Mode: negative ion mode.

Spectrum(Title="F1", SelectedIonMz=185.1545, Z="1-", Mz=[57.0343, 69.0344, 123.0815, 133.9362, 141.0668, 141.0921, 185.1546], relInt=[3, 3, 4, 2, 7, 9, 100], label=["C3H5O-", "C4H5O-", "C8H11O- (loss of C3H10O)", "", "", "C8H13O2- (loss of C3H8)", "C11H21O2- (precursor)"])
Likely formula C11H22O2 ([M-H]-, ion C11H21O2-). Retention time: 928 s. Collision energy 40.

Spectrum(Title="F2", SelectedIonMz=103.0399, Z="1-", Mz=[57.0344, 59.0137, 59.0250, 71.0503, 90.1085, 103.0400], relInt=[100, 45, 33, 58, 30, 83], label=["C3H5O- (loss of CH2O2)", "C2H3O2- (loss of C2H4O)", "", "", "", "C4H7O3- (precursor)"])
The ion is C4H7O3-. Retention time: 929 s. Collision energy 40.

Spectrum(Title="F3", SelectedIonMz=135.0450, Z="1-", Mz=[69.8986, 90.9233, 90.9331, 92.0250, 93.0345, 101.9932, 107.0501, 109.9418, 135.0447], relInt=[5, 10, 16, 6, 31, 5, 37, 20, 100], label=["", "", "", "", "C6H5O- (loss of C2H2O)", "", "C7H7O- (loss of CO)", "", "C8H7O2- (precursor)"])
Likely formula C8H8O2 ([M-H]-, ion C8H7O2-). Retention time: 930 s. Collision energy 40.
Chance of each structure for C8H8O2 [M-H]-: Phenylacetic acid, O=C(O)Cc1ccccc1 (14%); 2-Hydroxyacetophenone, O=C(CO)c1ccccc1 (14%); 2'-Hydroxyacetophenone, CC(=O)c1ccccc1O (6%); 3-Hydroxyacetophenone, CC(=O)c1cccc(O)c1 (4%); Methyl benzoate, COC(=O)c1ccccc1 (3%); other (59%)

Spectrum(Title="F4", SelectedIonMz=115.0399, Z="1-", Mz=[62.0607, 69.9891, 71.0133, 71.0502, 92.8617, 97.9314, 115.0399], relInt=[12, 12, 18, 100, 18, 50, 57], label=["", "", "C3H3O2- (loss of C2H4O)", "C4H7O- (loss of CO2)", "", "", "C5H7O3- (precursor)"])
Likely formula C5H8O3 ([M-H]-, ion C5H7O3-). Retention time: 931 s. Collision energy 40.
Chance of each structure for C5H8O3 [M-H]-: Levulinic acid, CC(=O)CCC(=O)O (21%); 3-Oxopentanoic acid, CCC(=O)CC(=O)O (6%); 5-oxopentanoate, O=CCCCC(=O)O (5%); other (68%)

Spectrum(Title="F5", SelectedIonMz=207.1025, Z="1-", Mz=[61.0563, 85.0660, 91.0186, 93.0344, 97.0312, 111.9413, 118.8480, 137.0244, 207.1028], relInt=[5, 14, 10, 100, 5, 6, 6, 96, 69], label=["", "C5H9O-", "", "C6H5O-", "", "", "", "C7H5O3- (loss of C5H10)", "C12H15O3- (precursor)"])
Likely formula C12H16O3 ([M-H]-, ion C12H15O3-). Retention time: 931 s. Collision energy 40.
Chance of each structure for C12H16O3 [M-H]-: Isoamyl salicylate, CC(C)CCOC(=O)c1ccccc1O (32%); Amyl salicylate, CCCCCOC(=O)c1ccccc1O (21%); 2-methylbutyl 2-hydroxybenzoate, CCC(C)COC(=O)c1ccccc1O (4%); other (43%)

Spectrum(Title="F6", SelectedIonMz=129.0920, Z="1-", Mz=[58.9936, 85.0294, 129.0921], relInt=[2, 2, 100], label=["", "C4H5O2- (loss of C3H8)", "C7H13O2- (precursor)"])
The ion is C7H13O2-. Retention time: 933 s. Collision energy 40.

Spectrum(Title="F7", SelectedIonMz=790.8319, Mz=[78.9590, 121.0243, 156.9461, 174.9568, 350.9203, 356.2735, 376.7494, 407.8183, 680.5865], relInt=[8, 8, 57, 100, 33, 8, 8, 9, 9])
No annotation. Retention time: 935 s. Collision energy 40.

Spectrum(Title="F8", SelectedIonMz=134.0471, Z="1-", Mz=[90.9332, 92.0252, 107.0363, 107.0500, 134.0471], relInt=[5, 4, 18, 6, 100], label=["", "C4H2N3- (loss of CH2N2)", "C4H3N4- (loss of HCN)", "", "C5H4N5- (precursor)"])
The ion is C5H4N5-. Retention time: 935 s. Collision energy 40.

Spectrum(Title="F9", SelectedIonMz=169.0868, Z="1-", Mz=[57.0343, 78.9591, 125.0971, 169.0864], relInt=[5, 11, 100, 16], label=["C3H5O-", "", "C8H13O- (loss of CO2)", "C9H13O3- (precursor)"])
Likely formula C9H14O3 ([M-H]-, ion C9H13O3-). Retention time: 935 s. Collision energy 40.

Spectrum(Title="F10", SelectedIonMz=171.1390, Z="1-", Mz=[59.0135, 78.9588, 96.9599, 109.0658, 127.0763, 127.1125, 142.1193, 171.1391], relInt=[1, 2, 2, 1, 7, 1, 1, 100], label=["C2H3O2-", "", "", "C7H9O- (loss of C3H10O)", "C7H11O2- (loss of C3H8)", "C8H15O- (loss of C2H4O)", "", "C10H19O2- (precursor)"])
Likely formula C10H20O2 ([M-H]-, ion C10H19O2-). Retention time: 937 s. Collision energy 40.

Spectrum(Title="F11", SelectedIonMz=171.1026, Z="1-", Mz=[59.0136, 78.9590, 78.9794, 83.0500, 96.9598, 127.0764, 127.1126, 153.0921, 171.1035], relInt=[14, 14, 6, 7, 25, 69, 17, 11, 100], label=["C2H3O2-", "", "", "C5H7O- (loss of C4H8O2)", "", "C7H11O2- (loss of C2H4O)", "C8H15O- (loss of CO2)", "C9H13O2- (loss of H2O)", "C9H15O3- (precursor)"])
The ion is C9H15O3-. Retention time: 938 s. Collision energy 40.

Spectrum(Title="F12", SelectedIonMz=185.1546, Z="1-", Mz=[59.0133, 122.9810, 123.0817, 138.9877, 141.0673, 141.0925, 185.1547], relInt=[2, 2, 3, 2, 5, 7, 100], label=["C2H3O2-", "", "C8H11O- (loss of C3H10O)", "", "", "C8H13O2- (loss of C3H8)", "C11H21O2- (precursor)"])
Likely formula C11H22O2 ([M-H]-, ion C11H21O2-). Retention time: 939 s. Collision energy 40.

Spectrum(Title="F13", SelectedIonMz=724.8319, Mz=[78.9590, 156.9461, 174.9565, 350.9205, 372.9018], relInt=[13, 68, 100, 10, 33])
Unassigned. Retention time: 940 s. Collision energy 40.

Spectrum(Title="F14", SelectedIonMz=264.1604, Z="1-", Mz=[153.0062, 178.0509, 179.0593, 192.0677, 200.1199, 264.1605], relInt=[5, 65, 5, 6, 5, 100], label=["", "C9H8NO3- (loss of C6H14)", "", "", "", "C15H22NO3- (precursor)"])
Likely formula C15H23NO3 ([M-H]-, ion C15H22NO3-). Retention time: 940 s. Collision energy 40.

Spectrum(Title="F15", SelectedIonMz=99.0450, Z="1-", Mz=[55.0186, 57.0342, 99.0452], relInt=[17, 89, 100], label=["C3H3O- (loss of C2H4O)", "C3H5O- (loss of C2H2O)", "C5H7O2- (precursor)"])
Likely formula C5H8O2 ([M-H]-, ion C5H7O2-). Retention time: 940 s. Collision energy 40.
Chance of each structure for C5H8O2 [M-H]-: Acetylacetone, CC(=O)CC(C)=O (15%); CCC(=O)C(C)=O (6%); Gamma-Valerolactone, CC1CCC(=O)O1 (6%); penta-2,4-diene-1,4-diol, C=C(O)C=CCO (3%); other (70%)

Spectrum(Title="F16", SelectedIonMz=135.0450, Z="1-", Mz=[53.9147, 90.9233, 90.9334, 92.0258, 93.0345, 107.0503, 109.9420, 135.0447], relInt=[6, 7, 18, 6, 38, 39, 30, 100], label=["", "", "", "C6H4O-•", "C6H5O- (loss of C2H2O)", "C7H7O- (loss of CO)", "", "C8H7O2- (precursor)"])
Likely formula C8H8O2 ([M-H]-, ion C8H7O2-). Retention time: 943 s. Collision energy 40.
Chance of each structure for C8H8O2 [M-H]-: Phenylacetic acid, O=C(O)Cc1ccccc1 (14%); 2-Hydroxyacetophenone, O=C(CO)c1ccccc1 (14%); 2'-Hydroxyacetophenone, CC(=O)c1ccccc1O (6%); 3-Hydroxyacetophenone, CC(=O)c1cccc(O)c1 (4%); Methyl benzoate, COC(=O)c1ccccc1 (3%); other (59%)

Spectrum(Title="F17", SelectedIonMz=129.0920, Z="1-", Mz=[59.0136, 85.0293, 85.0655, 111.0446, 129.0920], relInt=[2, 4, 2, 2, 100], label=["C2H3O2- (loss of C5H10)", "C4H5O2- (loss of C3H8)", "C5H9O- (loss of C2H4O)", "", "C7H13O2- (precursor)"])
Likely formula C7H14O2 ([M-H]-, ion C7H13O2-). Class: Fatty Acyls. Retention time: 943 s. Collision energy 40.
Chance of each structure for C7H14O2 [M-H]-: 3,4-dimethyl valeric acid, CC(C)C(C)CC(=O)O (12%); CCCC(C)CC(=O)O (3%); other (85%)

Spectrum(Title="F18", SelectedIonMz=132.0301, Z="1-", Mz=[88.0404, 91.0303, 107.8702, 132.0302], relInt=[100, 16, 13, 39], label=["C3H6NO2- (loss of CO2)", "", "", "C4H6NO4- (precursor)"])
The ion is C4H6NO4-. Retention time: 945 s. Collision energy 40.

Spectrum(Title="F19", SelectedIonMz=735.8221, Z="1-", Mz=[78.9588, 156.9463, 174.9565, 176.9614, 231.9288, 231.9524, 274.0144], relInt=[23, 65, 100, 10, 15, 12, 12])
No annotation. Retention time: 945 s. Collision energy 40.

Spectrum(Title="F20", SelectedIonMz=207.1025, Z="1-", Mz=[56.9955, 85.0657, 91.0189, 93.0344, 105.1119, 137.0241, 162.9607, 188.9394, 207.1025], relInt=[17, 13, 10, 97, 6, 100, 5, 26, 92], label=["", "C5H9O-", "", "C6H5O-", "", "C7H5O3- (loss of C5H10)", "", "", "C12H15O3- (precursor)"])
Likely formula C12H16O3 ([M-H]-, ion C12H15O3-). Class: Benzene and substituted derivatives. Retention time: 945 s. Collision energy 40.
Chance of each structure for C12H16O3 [M-H]-: Isoamyl salicylate, CC(C)CCOC(=O)c1ccccc1O (32%); Amyl salicylate, CCCCCOC(=O)c1ccccc1O (21%); 2-methylbutyl 2-hydroxybenzoate, CCC(C)COC(=O)c1ccccc1O (4%); other (43%)

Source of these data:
Mass spectrometer: Thermo Q Exactive HF-X Orbitrap
Preparation in this study: Tissue (10 mg) extracted in 80% methanol with heavy-labelled internal standards; HILIC ZIC-pHILIC pH 9; Q Exactive HF-X, positive/negative polarity switching, full MS; pooled QC injected regularly.
Method: data-dependent MS/MS, negative mode
Run type: pooled QC
Sample: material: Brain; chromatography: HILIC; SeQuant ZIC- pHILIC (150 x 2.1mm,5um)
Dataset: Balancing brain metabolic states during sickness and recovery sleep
